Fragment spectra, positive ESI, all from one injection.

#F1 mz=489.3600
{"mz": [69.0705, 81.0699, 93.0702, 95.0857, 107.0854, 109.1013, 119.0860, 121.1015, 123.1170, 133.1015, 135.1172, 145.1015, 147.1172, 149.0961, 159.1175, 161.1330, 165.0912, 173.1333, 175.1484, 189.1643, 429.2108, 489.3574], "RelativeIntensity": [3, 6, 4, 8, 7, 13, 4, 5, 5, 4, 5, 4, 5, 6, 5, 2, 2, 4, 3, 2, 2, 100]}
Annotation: The ion is C30H49O5+. Eluted at 281 s.

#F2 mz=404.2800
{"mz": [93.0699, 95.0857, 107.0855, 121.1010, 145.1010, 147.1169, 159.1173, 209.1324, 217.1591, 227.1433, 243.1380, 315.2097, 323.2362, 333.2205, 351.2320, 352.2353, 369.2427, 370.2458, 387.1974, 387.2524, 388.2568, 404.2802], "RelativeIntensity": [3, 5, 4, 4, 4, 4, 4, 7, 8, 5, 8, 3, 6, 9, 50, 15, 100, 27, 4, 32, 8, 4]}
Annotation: Peaks explained: 387.2524 C24H35O4+, 369.2427 C24H33O3+, 351.2320 C24H31O2+. Ion C24H38NO4+, likely [M+NH4]+ of C24H34O4; structure open. Eluted at 286 s.
Chance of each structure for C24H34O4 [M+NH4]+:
  3,12-Dioxo-5beta-chol-14-en-24-oic Acid, CC(CCC(=O)O)C1CC=C2C3CCC4CC(=O)CCC4(C)C3CC(=O)C21C, p=0.18
  other, p=0.82

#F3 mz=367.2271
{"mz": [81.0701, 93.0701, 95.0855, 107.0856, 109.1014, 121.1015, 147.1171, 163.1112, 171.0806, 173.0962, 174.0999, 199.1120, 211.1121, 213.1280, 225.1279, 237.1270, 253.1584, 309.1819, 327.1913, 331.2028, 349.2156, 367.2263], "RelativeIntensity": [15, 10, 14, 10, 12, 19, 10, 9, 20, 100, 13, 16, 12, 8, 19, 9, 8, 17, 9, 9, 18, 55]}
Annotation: Main product ions: 349.2156 C24H29O2+, 225.1279 C16H17O+, 199.1120 C14H15O+, 173.0962 C12H13O+, 171.0806 C12H11O+, 121.1015 C9H13+. The ion is C24H31O3+. Eluted at 301 s.

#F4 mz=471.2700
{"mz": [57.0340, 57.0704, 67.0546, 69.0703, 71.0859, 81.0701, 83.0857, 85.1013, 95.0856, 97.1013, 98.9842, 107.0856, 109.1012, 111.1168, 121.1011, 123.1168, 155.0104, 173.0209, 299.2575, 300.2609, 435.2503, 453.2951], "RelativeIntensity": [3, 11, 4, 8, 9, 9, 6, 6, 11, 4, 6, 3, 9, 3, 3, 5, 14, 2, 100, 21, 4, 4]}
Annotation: Fragments: 299.2575 C18H35O3+, 155.0104 C3H8O5P+. [M+H]+ of LPG 15:0, C21H43O9P. Eluted at 306 s.

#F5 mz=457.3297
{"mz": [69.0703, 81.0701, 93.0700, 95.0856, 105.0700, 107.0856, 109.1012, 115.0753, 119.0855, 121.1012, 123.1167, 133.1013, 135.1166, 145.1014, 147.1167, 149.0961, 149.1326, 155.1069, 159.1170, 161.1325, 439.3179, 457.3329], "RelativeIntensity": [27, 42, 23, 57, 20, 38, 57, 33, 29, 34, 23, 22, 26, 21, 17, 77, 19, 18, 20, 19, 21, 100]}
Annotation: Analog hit: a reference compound | CC(=CCCC(C)C1CCC2(C)C3=CCC4C(C)(C)C(=O)CCC4(C)C3CCC12C)C(=O)O | [M+H]+ | delta +1.9793 | +O -CH2. Formula C29H44O4, [M+H]+. The formula is firmer than the structure. Eluted at 308 s.

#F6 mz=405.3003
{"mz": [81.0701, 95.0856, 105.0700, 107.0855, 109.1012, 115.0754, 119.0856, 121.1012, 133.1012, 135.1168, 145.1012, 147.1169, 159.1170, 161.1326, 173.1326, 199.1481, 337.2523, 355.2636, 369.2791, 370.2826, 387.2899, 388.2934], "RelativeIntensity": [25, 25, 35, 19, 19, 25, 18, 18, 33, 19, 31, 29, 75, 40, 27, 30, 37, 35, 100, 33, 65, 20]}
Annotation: Fragments: 387.2899 C25H39O3+, 369.2791 C25H37O2+, 337.2523 C24H33O+, 161.1326 C12H17+, 159.1170 C12H15+, 105.0700 C8H9+. [M+H]+ of C25H40O4; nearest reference COC(=O)CCC(C)C1CCC2C3CC(=O)C4CC(O)CCC4(C)C3CCC12C, or a close isomer. The spectrum does not separate it from methyl (3alpha)-3-hydroxy-12-oxocholan-24-oate (COC(=O)CCC(C)C1CCC2C3CCC4CC(O)CCC4(C)C3CC(=O)C12C). (Lipids and lipid-like molecules / Steroids and steroid derivatives). Eluted at 311 s.

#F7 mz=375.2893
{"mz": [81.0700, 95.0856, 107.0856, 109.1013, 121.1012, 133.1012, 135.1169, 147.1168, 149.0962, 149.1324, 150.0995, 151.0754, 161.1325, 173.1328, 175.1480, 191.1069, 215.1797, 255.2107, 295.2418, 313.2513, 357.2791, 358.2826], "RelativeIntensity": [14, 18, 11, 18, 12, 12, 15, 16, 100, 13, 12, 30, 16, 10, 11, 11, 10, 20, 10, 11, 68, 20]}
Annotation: Ion formula probably C24H39O3+. Eluted at 317 s.

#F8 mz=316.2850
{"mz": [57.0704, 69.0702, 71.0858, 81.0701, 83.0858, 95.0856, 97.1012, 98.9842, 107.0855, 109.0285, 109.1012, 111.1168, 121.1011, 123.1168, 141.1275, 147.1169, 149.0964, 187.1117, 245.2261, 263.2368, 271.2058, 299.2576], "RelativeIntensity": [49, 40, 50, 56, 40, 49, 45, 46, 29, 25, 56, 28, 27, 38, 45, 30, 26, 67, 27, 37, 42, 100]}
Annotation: Ion C18H38NO3+, likely [M+NH4]+ of C18H34O3; structure open. Eluted at 329 s.
Chance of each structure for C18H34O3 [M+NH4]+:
  10-Oxooctadecanoic acid, CCCCCCCCC(=O)CCCCCCCCC(=O)O, p=0.08
  13-oxo-octadecanoic acid, CCCCCC(=O)CCCCCCCCCCCC(=O)O, p=0.05
  9-Oxooctadecanoic acid, CCCCCCCCCC(=O)CCCCCCCC(=O)O, p=0.04
  8-oxo-octadecanoic acid, CCCCCCCCCCC(=O)CCCCCCC(=O)O, p=0.04
  6-keto stearic acid, CCCCCCCCCCCCC(=O)CCCCC(=O)O, p=0.03
  other, p=0.76

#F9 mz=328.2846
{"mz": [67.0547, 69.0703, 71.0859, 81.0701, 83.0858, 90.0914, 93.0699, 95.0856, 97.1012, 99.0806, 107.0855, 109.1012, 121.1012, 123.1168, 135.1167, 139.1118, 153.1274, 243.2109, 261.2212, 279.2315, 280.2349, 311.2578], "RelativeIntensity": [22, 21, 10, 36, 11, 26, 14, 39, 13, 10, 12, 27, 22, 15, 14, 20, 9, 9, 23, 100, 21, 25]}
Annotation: Fragment formulas: 279.2315 C18H31O2+, 95.0856 C7H11+. The ion is C19H38NO3+. Eluted at 337 s.

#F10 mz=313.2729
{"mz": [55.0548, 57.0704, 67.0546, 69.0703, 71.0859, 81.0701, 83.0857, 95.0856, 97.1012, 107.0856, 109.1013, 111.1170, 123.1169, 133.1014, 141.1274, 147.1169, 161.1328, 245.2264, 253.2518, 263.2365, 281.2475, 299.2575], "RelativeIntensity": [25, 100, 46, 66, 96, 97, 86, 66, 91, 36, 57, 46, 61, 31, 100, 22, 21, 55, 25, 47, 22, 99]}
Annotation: The ion is C19H37O3+. Eluted at 343 s.

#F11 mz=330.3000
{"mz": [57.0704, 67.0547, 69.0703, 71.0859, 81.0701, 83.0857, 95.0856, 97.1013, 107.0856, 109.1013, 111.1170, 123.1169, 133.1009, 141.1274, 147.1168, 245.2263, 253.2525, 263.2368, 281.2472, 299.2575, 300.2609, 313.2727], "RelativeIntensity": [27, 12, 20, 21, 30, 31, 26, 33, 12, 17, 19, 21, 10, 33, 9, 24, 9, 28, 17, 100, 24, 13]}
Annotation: The ion is C19H40NO3+. Eluted at 343 s.

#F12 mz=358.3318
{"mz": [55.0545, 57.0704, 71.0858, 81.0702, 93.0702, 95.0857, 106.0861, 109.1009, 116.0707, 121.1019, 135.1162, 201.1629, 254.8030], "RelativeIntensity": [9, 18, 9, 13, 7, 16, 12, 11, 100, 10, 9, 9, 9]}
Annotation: Assigned ions: 116.0707 C5H10NO2+, 109.1009 C8H13+, 106.0861 C4H12NO2+, 95.0857 C7H11+, 81.0702 C6H9+, 57.0704 C4H9+. The ion is C21H44NO3+. Eluted at 343 s.

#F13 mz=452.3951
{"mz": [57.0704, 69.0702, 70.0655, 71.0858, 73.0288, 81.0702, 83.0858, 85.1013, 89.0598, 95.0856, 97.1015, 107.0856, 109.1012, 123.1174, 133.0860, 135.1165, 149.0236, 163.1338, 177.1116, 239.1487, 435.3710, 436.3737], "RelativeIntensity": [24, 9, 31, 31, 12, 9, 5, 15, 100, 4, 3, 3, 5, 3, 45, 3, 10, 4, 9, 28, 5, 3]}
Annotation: Peaks explained: 239.1487 C10H23O6+, 71.0858 C5H11+, 57.0704 C4H9+. The ion is C24H54NO6+. Class: Organooxygen compounds. Eluted at 343 s.

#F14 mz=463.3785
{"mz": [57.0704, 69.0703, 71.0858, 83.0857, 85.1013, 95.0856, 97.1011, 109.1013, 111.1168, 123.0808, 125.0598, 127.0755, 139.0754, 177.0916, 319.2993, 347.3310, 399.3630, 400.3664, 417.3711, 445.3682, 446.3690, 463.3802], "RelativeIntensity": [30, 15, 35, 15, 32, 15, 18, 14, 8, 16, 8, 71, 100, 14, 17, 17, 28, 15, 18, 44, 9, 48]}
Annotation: The ion is C29H51O4+. Eluted at 362 s.

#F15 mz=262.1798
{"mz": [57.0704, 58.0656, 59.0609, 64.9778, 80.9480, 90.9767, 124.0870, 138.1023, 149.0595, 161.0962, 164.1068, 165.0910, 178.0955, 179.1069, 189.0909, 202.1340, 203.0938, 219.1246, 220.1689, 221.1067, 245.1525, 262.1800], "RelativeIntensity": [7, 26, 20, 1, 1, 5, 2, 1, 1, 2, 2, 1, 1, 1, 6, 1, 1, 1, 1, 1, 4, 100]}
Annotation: The ion is C16H24NO2+. Eluted at 460 s.

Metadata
Organism or sample type: Rattus norvegicus
Mass spectrometer: Q Exactive
Sample metadata: material: feces
Project: ONR RatStudy
